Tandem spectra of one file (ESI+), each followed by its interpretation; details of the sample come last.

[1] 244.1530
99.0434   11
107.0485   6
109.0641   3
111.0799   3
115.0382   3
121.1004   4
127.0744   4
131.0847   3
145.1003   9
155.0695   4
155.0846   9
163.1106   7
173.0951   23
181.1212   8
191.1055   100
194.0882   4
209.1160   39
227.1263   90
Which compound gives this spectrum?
The ion is C12H22NO4+. Confidence 1.00. Eluted at 5.2 min.
Fragment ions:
- m/z 99.0434 C5H7O2+
- m/z 107.0485 C7H7O+
- m/z 121.1004 C9H13+
- m/z 127.0744 C7H11O2+
- m/z 145.1003 C11H13+ (CH9NO4 lost)
- m/z 155.0695 C8H11O3+ (C4H11NO lost)
- m/z 155.0846 C12H11+ (H11NO4 lost)
- m/z 163.1106 C11H15O+ (CH7NO3 lost)
- m/z 173.0951 C12H13O+ (H9NO3 lost)
- m/z 181.1212 C11H17O2+ (CH5NO2 lost)
- m/z 191.1055 C12H15O2+ (2 H2O + NH3 lost)
- m/z 209.1160 C12H17O3+ (H2O + NH3 lost)
- m/z 227.1263 C12H19O4+ (NH3 lost)

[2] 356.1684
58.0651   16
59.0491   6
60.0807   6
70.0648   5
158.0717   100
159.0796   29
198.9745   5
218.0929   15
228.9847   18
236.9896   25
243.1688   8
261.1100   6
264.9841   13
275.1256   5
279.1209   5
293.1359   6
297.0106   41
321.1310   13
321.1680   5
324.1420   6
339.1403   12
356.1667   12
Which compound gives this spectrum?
Likely formula C17H22O7 ([M+NH4]+, ion C17H26NO7+). Confidence 0.90. Eluted at 5.2 min.
Fragment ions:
- m/z 59.0491 C3H7O+
- m/z 158.0717 C11H10O+•
- m/z 159.0796 C11H11O+
- m/z 218.0929 C13H14O3+•
- m/z 261.1100 C15H17O4+ (C2H9NO3 lost)
- m/z 275.1256 C16H19O4+ (CH7NO3 lost)
- m/z 279.1209 C15H19O5+ (C2H7NO2 lost)
- m/z 293.1359 C16H21O5+ (CH5NO2 lost)
- m/z 321.1310 C17H21O6+ (H2O + NH3 lost)
- m/z 324.1420 C16H22NO6+ (CH4O lost)
- m/z 356.1667 C17H26NO7+ precursor

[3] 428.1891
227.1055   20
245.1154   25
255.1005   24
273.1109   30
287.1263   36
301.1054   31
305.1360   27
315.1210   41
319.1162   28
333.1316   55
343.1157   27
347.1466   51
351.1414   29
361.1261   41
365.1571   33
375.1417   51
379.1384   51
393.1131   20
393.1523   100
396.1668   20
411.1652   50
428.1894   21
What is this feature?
Likely formula C20H26O9 ([M+NH4]+, ion C20H30NO9+). Confidence 0.97. Eluted at 5.2 min.
Fragment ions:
- m/z 227.1055 C15H15O2+
- m/z 245.1154 C15H17O3+
- m/z 287.1263 C17H19O4+
- m/z 301.1054 C17H17O5+
- m/z 305.1360 C17H21O5+
- m/z 315.1210 C18H19O5+
- m/z 319.1162 C17H19O6+
- m/z 333.1316 C18H21O6+ (C2H9NO3 lost)
- m/z 343.1157 C19H19O6+ (CH11NO3 lost)
- m/z 347.1466 C19H23O6+ (CH7NO3 lost)
- m/z 351.1414 C18H23O7+ (C2H7NO2 lost)
- m/z 361.1261 C19H21O7+ (CH9NO2 lost)
- m/z 365.1571 C19H25O7+ (CH5NO2 lost)
- m/z 375.1417 C20H23O7+ (2 H2O + NH3 lost)
- m/z 393.1523 C20H25O8+ (H2O + NH3 lost)
- m/z 428.1894 C20H30NO9+ precursor

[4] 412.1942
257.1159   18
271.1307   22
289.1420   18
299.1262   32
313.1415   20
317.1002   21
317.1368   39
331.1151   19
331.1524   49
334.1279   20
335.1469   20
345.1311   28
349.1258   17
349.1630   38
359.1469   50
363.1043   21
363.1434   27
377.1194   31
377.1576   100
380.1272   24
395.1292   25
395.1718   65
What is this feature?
Likely formula C20H26O8 ([M+NH4]+, ion C20H30NO8+). Confidence 0.98. Eluted at 5.2 min.
Fragment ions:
- m/z 271.1307 C17H19O3+
- m/z 289.1420 C17H21O4+
- m/z 299.1262 C18H19O4+
- m/z 313.1415 C19H21O4+ (CH9NO4 lost)
- m/z 317.1002 C17H17O6+ (C3H13NO2 lost)
- m/z 317.1368 C18H21O5+ (C2H9NO3 lost)
- m/z 331.1151 C18H19O6+ (C2H11NO2 lost)
- m/z 331.1524 C19H23O5+ (CH7NO3 lost)
- m/z 335.1469 C18H23O6+ (C2H7NO2 lost)
- m/z 345.1311 C19H21O6+ (CH9NO2 lost)
- m/z 349.1258 C18H21O7+ (C2H9NO lost)
- m/z 349.1630 C19H25O6+ (CH5NO2 lost)
- m/z 359.1469 C20H23O6+ (2 H2O + NH3 lost)
- m/z 377.1576 C20H25O7+ (H2O + NH3 lost)

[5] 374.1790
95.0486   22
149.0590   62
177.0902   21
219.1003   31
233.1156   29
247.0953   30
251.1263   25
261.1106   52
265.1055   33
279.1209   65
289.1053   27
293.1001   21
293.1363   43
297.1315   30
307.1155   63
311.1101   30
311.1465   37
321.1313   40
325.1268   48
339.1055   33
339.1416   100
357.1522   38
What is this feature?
Likely formula C17H24O8 ([M+NH4]+, ion C17H28NO8+). Confidence 0.95. Eluted at 5.2 min.
Fragment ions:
- m/z 95.0486 C6H7O+
- m/z 149.0590 C9H9O2+
- m/z 177.0902 C11H13O2+
- m/z 233.1156 C14H17O3+
- m/z 247.0953 C14H15O4+
- m/z 251.1263 C14H19O4+
- m/z 261.1106 C15H17O4+
- m/z 265.1055 C14H17O5+
- m/z 279.1209 C15H19O5+ (C2H9NO3 lost)
- m/z 289.1053 C16H17O5+ (CH11NO3 lost)
- m/z 293.1001 C15H17O6+ (C2H11NO2 lost)
- m/z 293.1363 C16H21O5+ (CH7NO3 lost)
- m/z 297.1315 C15H21O6+ (C2H7NO2 lost)
- m/z 307.1155 C16H19O6+ (CH9NO2 lost)
- m/z 311.1101 C15H19O7+ (C2H9NO lost)
- m/z 311.1465 C16H23O6+ (CH5NO2 lost)
- m/z 321.1313 C17H21O6+ (2 H2O + NH3 lost)
- m/z 325.1268 C16H21O7+ (CH7NO lost)
- m/z 339.1416 C17H23O7+ (H2O + NH3 lost)
- m/z 357.1522 C17H25O8+ (NH3 lost)

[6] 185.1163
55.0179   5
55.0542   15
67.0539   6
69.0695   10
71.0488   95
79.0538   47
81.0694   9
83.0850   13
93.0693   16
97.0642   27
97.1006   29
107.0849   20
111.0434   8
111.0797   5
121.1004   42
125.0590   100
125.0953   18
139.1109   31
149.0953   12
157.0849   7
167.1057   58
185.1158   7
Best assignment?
Likely formula C10H16O3 ([M+H]+, ion C10H17O3+). Confidence 0.84. Eluted at 5.2 min.
Fragment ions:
- m/z 55.0179 C3H3O+
- m/z 55.0542 C4H7+
- m/z 67.0539 C5H7+
- m/z 69.0695 C5H9+
- m/z 71.0488 C4H7O+
- m/z 79.0538 C6H7+
- m/z 81.0694 C6H9+
- m/z 83.0850 C6H11+
- m/z 93.0693 C7H9+ (C3H8O3 lost)
- m/z 97.0642 C6H9O+ (C4H8O2 lost)
- m/z 97.1006 C7H13+ (C3H4O3 lost)
- m/z 107.0849 C8H11+ (C2H6O3 lost)
- m/z 111.0434 C6H7O2+ (C4H10O lost)
- m/z 111.0797 C7H11O+ (C3H6O2 lost)
- m/z 121.1004 C9H13+ (CH2O2 + H2O lost)
- m/z 125.0590 C7H9O2+ (C3H8O lost)
- m/z 125.0953 C8H13O+ (C2H4O2 lost)
- m/z 139.1109 C9H15O+ (CH2O2 lost)
- m/z 149.0953 C10H13O+ (2 H2O lost)
- m/z 157.0849 C8H13O3+ (C2H4 lost)
- m/z 167.1057 C10H15O2+ (H2O lost)
- m/z 185.1158 C10H17O3+ precursor

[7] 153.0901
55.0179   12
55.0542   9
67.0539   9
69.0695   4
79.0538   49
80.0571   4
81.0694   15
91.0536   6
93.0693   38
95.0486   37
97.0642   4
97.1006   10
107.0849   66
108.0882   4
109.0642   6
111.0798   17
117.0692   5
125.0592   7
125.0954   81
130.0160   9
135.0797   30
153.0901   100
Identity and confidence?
The ion is C9H13O2+. Confidence 1.00. Eluted at 5.2 min.
Fragment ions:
- m/z 55.0179 C3H3O+ (C6H10O lost)
- m/z 55.0542 C4H7+ (C5H6O2 lost)
- m/z 67.0539 C5H7+ (C4H6O2 lost)
- m/z 69.0695 C5H9+ (C4H4O2 lost)
- m/z 79.0538 C6H7+ (C3H6O2 lost)
- m/z 81.0694 C6H9+ (C3H4O2 lost)
- m/z 91.0536 C7H7+ (C2H6O2 lost)
- m/z 93.0693 C7H9+ (C2H4O2 lost)
- m/z 95.0486 C6H7O+ (C3H6O lost)
- m/z 97.0642 C6H9O+ (C3H4O lost)
- m/z 97.1006 C7H13+ (C2O2 lost)
- m/z 107.0849 C8H11+ (CH2O2 lost)
- m/z 109.0642 C7H9O+ (C2H4O lost)
- m/z 111.0798 C7H11O+ (C2H2O lost)
- m/z 117.0692 C9H9+ (2 H2O lost)
- m/z 125.0592 C7H9O2+ (C2H4 lost)
- m/z 125.0954 C8H13O+ (CO lost)
- m/z 135.0797 C9H11O+ (H2O lost)
- m/z 153.0901 C9H13O2+ precursor

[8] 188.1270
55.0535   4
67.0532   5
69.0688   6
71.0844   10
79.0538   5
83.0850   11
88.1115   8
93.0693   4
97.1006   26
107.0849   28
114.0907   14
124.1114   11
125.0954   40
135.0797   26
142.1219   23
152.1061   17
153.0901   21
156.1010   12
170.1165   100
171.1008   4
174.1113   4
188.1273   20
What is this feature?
Likely formula C9H17NO3 ([M+H]+, ion C9H18NO3+). Likely class: Fatty Acyls. Confidence 0.97. Eluted at 5.2 min.
Possible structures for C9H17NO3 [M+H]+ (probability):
- 9-amino-9-oxononanoic acid, NC(=O)CCCCCCCC(=O)O (0.32)
- 8-amino-7-oxononanoic acid, CC(N)C(=O)CCCCCC(=O)O (0.07)
- 8-amino-2-methyl-8-oxooctanoic acid, CC(CCCCCC(N)=O)C(=O)O (0.05)
- something else (0.56)
Fragment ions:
- m/z 67.0532 C5H7+
- m/z 69.0688 C5H9+
- m/z 71.0844 C5H11+
- m/z 79.0538 C6H7+
- m/z 83.0850 C6H11+
- m/z 88.1115 C5H14N+
- m/z 93.0693 C7H9+ (C2H9NO3 lost)
- m/z 97.1006 C7H13+ (C2H5NO3 lost)
- m/z 107.0849 C8H11+ (CH7NO3 lost)
- m/z 114.0907 C6H12NO+ (C3H6O2 lost)
- m/z 124.1114 C8H14N+ (CH2O2 + H2O lost)
- m/z 125.0954 C8H13O+ (CH5NO2 lost)
- m/z 135.0797 C9H11O+ (2 H2O + NH3 lost)
- m/z 142.1219 C8H16NO+ (CH2O2 lost)
- m/z 152.1061 C9H14NO+ (2 H2O lost)
- m/z 153.0901 C9H13O2+ (H2O + NH3 lost)
- m/z 156.1010 C8H14NO2+ (CH4O lost)
- m/z 170.1165 C9H16NO2+ (H2O lost)
- m/z 188.1273 C9H18NO3+ precursor

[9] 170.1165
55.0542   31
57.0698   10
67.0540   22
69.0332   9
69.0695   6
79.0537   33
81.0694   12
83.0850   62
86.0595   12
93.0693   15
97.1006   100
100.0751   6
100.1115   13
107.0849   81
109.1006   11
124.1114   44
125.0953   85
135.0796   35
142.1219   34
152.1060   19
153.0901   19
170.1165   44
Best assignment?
The ion is C9H16NO2+. May be an in-source fragment. Confidence 1.00. Eluted at 5.3 min.
Fragment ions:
- m/z 55.0542 C4H7+
- m/z 57.0698 C4H9+
- m/z 67.0540 C5H7+
- m/z 69.0332 C4H5O+
- m/z 69.0695 C5H9+
- m/z 79.0537 C6H7+ (C3H9NO2 lost)
- m/z 81.0694 C6H9+ (C3H7NO2 lost)
- m/z 83.0850 C6H11+ (C3H5NO2 lost)
- m/z 86.0595 C4H8NO+ (C5H8O lost)
- m/z 93.0693 C7H9+ (C2H7NO2 lost)
- m/z 97.1006 C7H13+ (C2H3NO2 lost)
- m/z 100.0751 C5H10NO+ (C4H6O lost)
- m/z 100.1115 C6H14N+ (C3H2O2 lost)
- m/z 107.0849 C8H11+ (CH5NO2 lost)
- m/z 109.1006 C8H13+ (CH3NO2 lost)
- m/z 124.1114 C8H14N+ (CH2O2 lost)
- m/z 125.0953 C8H13O+ (CH3NO lost)
- m/z 135.0796 C9H11O+ (H2O + NH3 lost)
- m/z 142.1219 C8H16NO+ (CO lost)
- m/z 152.1060 C9H14NO+ (H2O lost)
- m/z 153.0901 C9H13O2+ (NH3 lost)
- m/z 170.1165 C9H16NO2+ precursor

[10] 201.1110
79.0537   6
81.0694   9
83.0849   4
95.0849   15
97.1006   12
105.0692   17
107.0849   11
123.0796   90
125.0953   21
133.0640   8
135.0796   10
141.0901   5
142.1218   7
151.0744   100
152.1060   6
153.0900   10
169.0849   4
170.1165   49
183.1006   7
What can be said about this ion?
Likely formula C10H16O4 ([M+H]+, ion C10H17O4+). Confidence 0.96. Eluted at 5.3 min.
Fragment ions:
- m/z 79.0537 C6H7+
- m/z 81.0694 C6H9+
- m/z 83.0849 C6H11+
- m/z 95.0849 C7H11+
- m/z 97.1006 C7H13+
- m/z 105.0692 C8H9+ (C2H8O4 lost)
- m/z 107.0849 C8H11+ (C2H6O4 lost)
- m/z 123.0796 C8H11O+ (C2H6O3 lost)
- m/z 125.0953 C8H13O+ (C2H4O3 lost)
- m/z 133.0640 C9H9O+ (CH8O3 lost)
- m/z 135.0796 C9H11O+ (CH6O3 lost)
- m/z 141.0901 C8H13O2+ (C2H4O2 lost)
- m/z 151.0744 C9H11O2+ (CH6O2 lost)
- m/z 153.0900 C9H13O2+ (CH4O2 lost)
- m/z 183.1006 C10H15O3+ (H2O lost)

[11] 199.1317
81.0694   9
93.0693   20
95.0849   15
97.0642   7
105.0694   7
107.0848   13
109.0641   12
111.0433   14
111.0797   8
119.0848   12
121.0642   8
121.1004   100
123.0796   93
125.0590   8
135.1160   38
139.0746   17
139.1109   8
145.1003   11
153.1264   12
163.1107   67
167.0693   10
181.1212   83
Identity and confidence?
The ion is C11H19O3+. Confidence 1.00. Eluted at 5.3 min.
Fragment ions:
- m/z 81.0694 C6H9+
- m/z 93.0693 C7H9+
- m/z 95.0849 C7H11+
- m/z 97.0642 C6H9O+
- m/z 105.0694 C8H9+ (C3H10O3 lost)
- m/z 107.0848 C8H11+ (C3H8O3 lost)
- m/z 109.0641 C7H9O+ (C4H10O2 lost)
- m/z 111.0433 C6H7O2+ (C5H12O lost)
- m/z 111.0797 C7H11O+ (C4H8O2 lost)
- m/z 119.0848 C9H11+ (C2H8O3 lost)
- m/z 121.0642 C8H9O+ (C3H10O2 lost)
- m/z 121.1004 C9H13+ (C2H6O3 lost)
- m/z 123.0796 C8H11O+ (C3H8O2 lost)
- m/z 125.0590 C7H9O2+ (C4H10O lost)
- m/z 135.1160 C10H15+ (CH2O2 + H2O lost)
- m/z 139.0746 C8H11O2+ (C3H8O lost)
- m/z 139.1109 C9H15O+ (C2H4O2 lost)
- m/z 145.1003 C11H13+ (3 H2O lost)
- m/z 153.1264 C10H17O+ (CH2O2 lost)
- m/z 163.1107 C11H15O+ (2 H2O lost)
- m/z 181.1212 C11H17O2+ (H2O lost)

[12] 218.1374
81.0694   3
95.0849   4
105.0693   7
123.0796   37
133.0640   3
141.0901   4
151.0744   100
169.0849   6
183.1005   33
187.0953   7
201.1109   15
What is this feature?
The ion is C10H20NO4+. Confidence 1.00. Eluted at 5.3 min.
Fragment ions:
- m/z 105.0693 C8H9+
- m/z 123.0796 C8H11O+ (C2H9NO3 lost)
- m/z 141.0901 C8H13O2+ (C2H7NO2 lost)
- m/z 151.0744 C9H11O2+ (CH9NO2 lost)
- m/z 169.0849 C9H13O3+ (CH7NO lost)
- m/z 183.1005 C10H15O3+ (H2O + NH3 lost)
- m/z 187.0953 C9H15O4+ (CH5N lost)
- m/z 201.1109 C10H17O4+ (NH3 lost)

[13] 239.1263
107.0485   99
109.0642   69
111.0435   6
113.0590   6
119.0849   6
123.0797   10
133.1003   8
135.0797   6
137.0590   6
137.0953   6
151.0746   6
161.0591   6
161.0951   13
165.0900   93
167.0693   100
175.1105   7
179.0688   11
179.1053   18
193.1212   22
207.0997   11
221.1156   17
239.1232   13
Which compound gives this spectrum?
The ion is C13H19O4+. Confidence 1.00. Eluted at 5.3 min.
Fragment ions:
- m/z 107.0485 C7H7O+
- m/z 109.0642 C7H9O+
- m/z 111.0435 C6H7O2+
- m/z 113.0590 C6H9O2+
- m/z 119.0849 C9H11+
- m/z 123.0797 C8H11O+
- m/z 133.1003 C10H13+
- m/z 135.0797 C9H11O+
- m/z 137.0590 C8H9O2+
- m/z 137.0953 C9H13O+
- m/z 151.0746 C9H11O2+ (C4H8O2 lost)
- m/z 161.0591 C10H9O2+ (C3H10O2 lost)
- m/z 161.0951 C11H13O+ (C2H6O3 lost)
- m/z 165.0900 C10H13O2+ (C3H6O2 lost)
- m/z 167.0693 C9H11O3+ (C4H8O lost)
- m/z 175.1105 C12H15O+ (CH2O2 + H2O lost)
- m/z 179.0688 C10H11O3+ (C3H8O lost)
- m/z 179.1053 C11H15O2+ (C2H4O2 lost)
- m/z 193.1212 C12H17O2+ (CH2O2 lost)
- m/z 207.0997 C12H15O3+ (CH4O lost)
- m/z 221.1156 C13H17O3+ (H2O lost)

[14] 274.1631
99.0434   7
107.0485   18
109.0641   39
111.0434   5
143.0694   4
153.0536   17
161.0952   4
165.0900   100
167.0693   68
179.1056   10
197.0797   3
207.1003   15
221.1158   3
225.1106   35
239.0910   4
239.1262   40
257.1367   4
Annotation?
Likely formula C13H20O5 ([M+NH4]+, ion C13H24NO5+). Confidence 1.00. Eluted at 5.3 min.
Fragment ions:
- m/z 99.0434 C5H7O2+
- m/z 107.0485 C7H7O+
- m/z 109.0641 C7H9O+
- m/z 111.0434 C6H7O2+
- m/z 161.0952 C11H13O+
- m/z 165.0900 C10H13O2+
- m/z 179.1056 C11H15O2+ (C2H9NO3 lost)
- m/z 207.1003 C12H15O3+ (CH9NO2 lost)
- m/z 225.1106 C12H17O4+ (CH7NO lost)
- m/z 239.1262 C13H19O4+ (H2O + NH3 lost)
- m/z 257.1367 C13H21O5+ (NH3 lost)

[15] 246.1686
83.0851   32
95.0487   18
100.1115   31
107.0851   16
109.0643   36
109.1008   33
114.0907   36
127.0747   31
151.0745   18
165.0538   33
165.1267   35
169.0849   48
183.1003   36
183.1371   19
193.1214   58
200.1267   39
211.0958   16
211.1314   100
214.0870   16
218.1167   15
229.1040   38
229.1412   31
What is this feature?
The ion is C12H24NO4+. Confidence 1.00. Eluted at 5.3 min.
Fragment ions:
- m/z 83.0851 C6H11+
- m/z 95.0487 C6H7O+
- m/z 107.0851 C8H11+
- m/z 109.0643 C7H9O+
- m/z 109.1008 C8H13+
- m/z 127.0747 C7H11O2+
- m/z 151.0745 C9H11O2+ (C3H13NO2 lost)
- m/z 165.1267 C11H17O+ (CH7NO3 lost)
- m/z 169.0849 C9H13O3+ (C3H11NO lost)
- m/z 183.1003 C10H15O3+ (C2H9NO lost)
- m/z 183.1371 C11H19O2+ (CH5NO2 lost)
- m/z 193.1214 C12H17O2+ (2 H2O + NH3 lost)
- m/z 200.1267 C10H18NO3+ (C2H6O lost)
- m/z 211.1314 C12H19O3+ (H2O + NH3 lost)
- m/z 229.1412 C12H21O4+ (NH3 lost)

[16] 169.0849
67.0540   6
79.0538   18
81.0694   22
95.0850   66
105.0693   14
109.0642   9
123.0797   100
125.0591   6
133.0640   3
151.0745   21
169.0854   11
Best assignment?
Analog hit: Terrein | CCCC1CC(=O)C(=O)C1=O | [M+H]+ | delta +14.0157 | +CH2. That gives C9H12O3 ([M+H]+). Likely change: one more CH2 (methylated form or homolog). The formula is firmer than the structure. Co-elutes with scan 15, which gives this ion as a fragment: possibly formed in the source. Eluted at 5.3 min.
Fragment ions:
- m/z 67.0540 C5H7+
- m/z 79.0538 C6H7+ (C3H6O3 lost)
- m/z 81.0694 C6H9+ (C3H4O3 lost)
- m/z 95.0850 C7H11+ (C2H2O3 lost)
- m/z 105.0693 C8H9+ (CH2O2 + H2O lost)
- m/z 109.0642 C7H9O+ (C2H4O2 lost)
- m/z 123.0797 C8H11O+ (CH2O2 lost)
- m/z 125.0591 C7H9O2+ (C2H4O lost)
- m/z 133.0640 C9H9O+ (2 H2O lost)
- m/z 151.0745 C9H11O2+ (H2O lost)
- m/z 169.0854 C9H13O3+ precursor

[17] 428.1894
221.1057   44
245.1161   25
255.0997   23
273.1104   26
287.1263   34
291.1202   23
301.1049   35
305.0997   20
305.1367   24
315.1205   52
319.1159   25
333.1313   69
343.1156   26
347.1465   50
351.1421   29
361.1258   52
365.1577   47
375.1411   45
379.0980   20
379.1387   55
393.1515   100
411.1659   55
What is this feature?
Likely formula C20H26O9 ([M+NH4]+, ion C20H30NO9+). Confidence 0.94. Eluted at 5.3 min.
Fragment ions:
- m/z 245.1161 C15H17O3+
- m/z 287.1263 C17H19O4+
- m/z 291.1202 C16H19O5+
- m/z 301.1049 C17H17O5+
- m/z 305.1367 C17H21O5+
- m/z 315.1205 C18H19O5+
- m/z 319.1159 C17H19O6+
- m/z 333.1313 C18H21O6+ (C2H9NO3 lost)
- m/z 343.1156 C19H19O6+ (CH11NO3 lost)
- m/z 347.1465 C19H23O6+ (CH7NO3 lost)
- m/z 351.1421 C18H23O7+ (C2H7NO2 lost)
- m/z 361.1258 C19H21O7+ (CH9NO2 lost)
- m/z 365.1577 C19H25O7+ (CH5NO2 lost)
- m/z 375.1411 C20H23O7+ (2 H2O + NH3 lost)
- m/z 393.1515 C20H25O8+ (H2O + NH3 lost)

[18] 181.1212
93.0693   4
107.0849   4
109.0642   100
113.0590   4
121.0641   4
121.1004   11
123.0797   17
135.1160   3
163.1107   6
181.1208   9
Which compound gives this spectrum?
Level 3: related to the [M+H]+ ion of 2-Methyl-5-(prop-1-en-2-yl)cyclohex-3-enone, C=C(C)C1C=CC(C)C(=O)C1, with +CH2O (+30.0106 Da). Likely C11H16O2, observed as [M+H]+. The formula is firmer than the structure. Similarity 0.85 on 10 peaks. Eluted at 5.3 min.
Fragment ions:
- m/z 93.0693 C7H9+ (C4H8O2 lost)
- m/z 107.0849 C8H11+ (C3H6O2 lost)
- m/z 109.0642 C7H9O+ (C4H8O lost)
- m/z 121.0641 C8H9O+ (C3H8O lost)
- m/z 123.0797 C8H11O+ (C3H6O lost)
- m/z 163.1107 C11H15O+ (H2O lost)
- m/z 181.1208 C11H17O2+ precursor

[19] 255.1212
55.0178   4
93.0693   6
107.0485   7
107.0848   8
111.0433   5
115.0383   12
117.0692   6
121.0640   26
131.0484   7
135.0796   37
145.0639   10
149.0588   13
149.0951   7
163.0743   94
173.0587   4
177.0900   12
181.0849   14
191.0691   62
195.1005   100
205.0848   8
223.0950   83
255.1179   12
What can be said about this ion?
The ion is C13H19O5+. Confidence 1.00. Eluted at 5.3 min.
Fragment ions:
- m/z 55.0178 C3H3O+
- m/z 93.0693 C7H9+
- m/z 107.0485 C7H7O+
- m/z 107.0848 C8H11+
- m/z 111.0433 C6H7O2+
- m/z 115.0383 C5H7O3+
- m/z 117.0692 C9H9+
- m/z 121.0640 C8H9O+
- m/z 131.0484 C9H7O+
- m/z 135.0796 C9H11O+
- m/z 145.0639 C10H9O+
- m/z 149.0588 C9H9O2+
- m/z 149.0951 C10H13O+
- m/z 163.0743 C10H11O2+ (C3H8O3 lost)
- m/z 173.0587 C11H9O2+ (C2H10O3 lost)
- m/z 177.0900 C11H13O2+ (C2H6O3 lost)
- m/z 181.0849 C10H13O3+ (C3H6O2 lost)
- m/z 191.0691 C11H11O3+ (C2H8O2 lost)
- m/z 195.1005 C11H15O3+ (C2H4O2 lost)
- m/z 205.0848 C12H13O3+ (CH6O2 lost)
- m/z 223.0950 C12H15O4+ (CH4O lost)

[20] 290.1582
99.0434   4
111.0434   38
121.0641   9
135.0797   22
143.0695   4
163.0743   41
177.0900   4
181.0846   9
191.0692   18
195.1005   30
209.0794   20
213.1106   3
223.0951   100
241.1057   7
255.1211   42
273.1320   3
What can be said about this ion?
The ion is C13H24NO6+. Confidence 1.00. Eluted at 5.3 min.
Fragment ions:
- m/z 111.0434 C6H7O2+
- m/z 121.0641 C8H9O+
- m/z 135.0797 C9H11O+
- m/z 163.0743 C10H11O2+
- m/z 181.0846 C10H13O3+
- m/z 191.0692 C11H11O3+ (C2H13NO3 lost)
- m/z 195.1005 C11H15O3+ (C2H9NO3 lost)
- m/z 209.0794 C11H13O4+ (C2H11NO2 lost)
- m/z 223.0951 C12H15O4+ (CH9NO2 lost)
- m/z 241.1057 C12H17O5+ (CH7NO lost)
- m/z 255.1211 C13H19O5+ (H2O + NH3 lost)

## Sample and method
Listed for the study as a whole: environmental samples, Synechococcus
Acquired on: Q Exactive Plus
Study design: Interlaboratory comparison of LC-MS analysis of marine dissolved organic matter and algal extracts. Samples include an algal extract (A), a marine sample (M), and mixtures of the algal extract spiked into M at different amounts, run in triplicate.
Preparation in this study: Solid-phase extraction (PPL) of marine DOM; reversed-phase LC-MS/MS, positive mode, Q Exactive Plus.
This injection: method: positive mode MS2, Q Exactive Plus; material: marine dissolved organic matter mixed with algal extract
Title: DOM Inter-Laboratory-LCMS-2021-Lab030
